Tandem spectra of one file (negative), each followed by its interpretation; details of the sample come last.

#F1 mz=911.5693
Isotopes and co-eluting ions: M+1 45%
78.9582[7]|86.0918[2]|96.9687[3]|
98.8556[2]|152.9960[12] (C3H6O5P-)|223.0011[11] (C6H8O7P-)|
241.0125[42] (C6H10O8P-)|259.0231[3] (C6H12O9P-)|283.2329[4]|
283.2655[41] (C18H35O2-)|285.2597[9] (C21H33-)|297.0396[6] (C9H14O9P-)|
301.9456[5]|329.2502[31] (C22H33O2-)|419.2577[16] (C21H40O6P-)|
581.3125[16] (C27H50O11P-)|599.3219[4] (C27H52O12P-)|614.7087[2]|
639.0477[2]|642.3188[2]|770.7142[3]|
911.5694[100] (precursor)
Which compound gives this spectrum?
PI 18:0_22:5, C49H85O13P, [M-H]-; phosphatidylinositol by its class-specific fragments. Chain lengths come from the fragments; sn-positions and double-bond positions are open. Elutes at 9.8 min. Collision energy 25.

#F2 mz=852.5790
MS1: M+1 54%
168.0427[7] (C4H11NO4P-)|224.0703[6] (C7H15NO5P-)|255.2336[45] (C16H31O2-)|
257.2282[14] (C19H29-)|259.2435[6] (C19H31-)|279.2354[3]|
281.2494[43] (C18H33O2-)|283.2654[46] (C18H35O2-)|285.2593[3]|
301.2184[89] (C20H29O2-)|303.2338[100] (C20H31O2-)|305.2491[3]|
329.2505[24] (C22H33O2-)|506.3248[7]|508.3427[9] (C25H51NO7P-)|
792.5577[79] (C45H79NO8P- (C2H4O2 lost))
Identity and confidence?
Fragments are those of a phosphatidylcholine. Mass fits PC 38:5, C46H82NO8P, as [M+HCOO]-. Only the total of carbons and double bonds is known. Elutes at 9.8 min. Collision energy 25.

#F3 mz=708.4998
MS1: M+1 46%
259.2455[7]|289.2176[15] (C19H29O2-)|303.2339[100] (C20H31O2-)|
404.2572[6] (C20H39NO5P-)|422.2682[15] (C20H41NO6P-)|708.5049[14] (precursor)
Identity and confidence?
Ion C40H71NO7P-, likely [M-H]- of C40H72NO7P; structure open. Elutes at 9.8 min. Collision energy 25.

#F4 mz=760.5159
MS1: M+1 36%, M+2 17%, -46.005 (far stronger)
78.9582[21]|96.9689[3]|152.9955[44] (C3H6O5P-)|
227.2020[100] (C14H27O2-)|251.2024[35] (C16H27O2-)|253.2181[43] (C16H29O2-)|
255.2337[44] (C16H31O2-)|281.2494[32] (C18H33O2-)|283.2654[45] (C18H35O2-)|
389.2093[7]|391.2274[33] (C19H36O6P-)|409.2373[11] (C19H38O7P-)|
417.2422[7] (C21H38O6P-)|419.2581[27] (C21H40O6P-)|437.2689[10] (C21H42O7P-)|
466.3286[4]|490.3347[6]|673.4842[55] (C37H70O8P- (C3H5NO2 lost))|
700.5317[49]|701.5572[5]|760.5198[16] (precursor)
What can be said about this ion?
Lipid: PS 34:1 (C40H76NO10P, [M-H]-). Sum composition; the individual chains are not resolved. Elutes at 9.8 min. Collision energy 25.

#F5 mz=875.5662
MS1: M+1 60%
78.9581[5]|123.9404[4]|152.9957[13] (C3H6O5P-)|
223.0019[7] (C6H8O7P-)|241.0130[30] (C6H10O8P-)|259.0235[5] (C6H12O9P-)|
272.8410[4]|281.2493[29] (C18H33O2-)|295.2656[31] (C19H35O2-)|
301.8986[7]|417.2386[6]|431.2590[10] (C22H40O6P-)|
452.6661[4]|471.8720[5]|579.2943[7] (C27H48O11P-)|
593.3109[9] (C28H50O11P-)|596.0065[4]|875.5651[100] (precursor)
Best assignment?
[M-H]- of PI 18:1_19:1, C46H85O13P (rule-based lipid annotation). Elutes at 9.8 min. Collision energy 25.

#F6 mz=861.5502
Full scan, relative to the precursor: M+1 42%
78.9581[6]|152.9954[12] (C3H6O5P-)|223.0020[8] (C6H8O7P-)|
241.0124[35] (C6H10O8P-)|255.2337[3] (C16H31O2-)|259.0245[2]|
279.2339[38] (C18H31O2-)|281.2499[3] (C18H33O2-)|283.2669[29]|
284.2459[2]|297.0394[5] (C9H14O9P-)|307.2653[4] (C20H35O2-)|
315.0490[2] (C9H16O10P-)|327.2340[12] (C22H31O2-)|328.2381[7]|
419.2577[14] (C21H40O6P-)|490.3304[2]|491.3379[2]|
581.3115[12] (C27H50O11P-)|801.5682[9]|802.5807[4]|
861.5531[100] (precursor)
What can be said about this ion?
Ion C45H82O13P-, likely [M-H]- of C45H83O13P; structure open. Likely class: Glycerophospholipids. Elutes at 9.8 min. Collision energy 25.

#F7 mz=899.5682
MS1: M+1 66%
98.0269[9]|241.0129[32] (C6H10O8P-)|297.0399[10] (C9H14O9P-)|
297.2829[17]|303.2342[13] (C20H31O2-)|305.2488[9] (C20H33O2-)|
317.2509[7]|433.2768[10] (C29H37O3-)|899.5706[100] (precursor)
What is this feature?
Ion C48H84O13P-, likely [M-H]- of C48H85O13P; structure open. Elutes at 9.8 min. Collision energy 25.

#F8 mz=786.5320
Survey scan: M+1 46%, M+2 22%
78.9582[36]|96.9688[7]|152.9954[67] (C3H6O5P-)|
251.2027[9] (C16H27O2-)|255.2319[4]|277.2182[46] (C18H29O2-)|
279.2339[41] (C18H31O2-)|281.2496[65] (C18H33O2-)|283.2652[100] (C18H35O2-)|
309.2812[5] (C20H37O2-)|415.2263[12] (C21H36O6P-)|417.2419[29] (C21H38O6P-)|
419.2585[61] (C21H40O6P-)|435.2509[10]|437.2690[25] (C21H42O7P-)|
466.3329[5] (C23H49NO6P-)|699.5004[89] (C39H72O8P- (C3H5NO2 lost))|726.5456[23]|
786.5324[23] (precursor)
Best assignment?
PS 36:2, C42H78NO10P, [M-H]-; phosphatidylserine by its class-specific fragments. Only the total of carbons and double bonds is known. Elutes at 9.9 min. Collision energy 25.

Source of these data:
Species: Homo sapiens
Mass spectrometer: ABI Sciex 6600 TripleTOF
This injection: strain: PLC/PRF/5 (PLC) hepatocellular carcinoma cell line; material: Cultured cells; genotype: circLARP2 knockout; chromatography: HILIC; ACQUITY UPLC BEH Amide (100 x 2.1mm,1.7um)
Dataset: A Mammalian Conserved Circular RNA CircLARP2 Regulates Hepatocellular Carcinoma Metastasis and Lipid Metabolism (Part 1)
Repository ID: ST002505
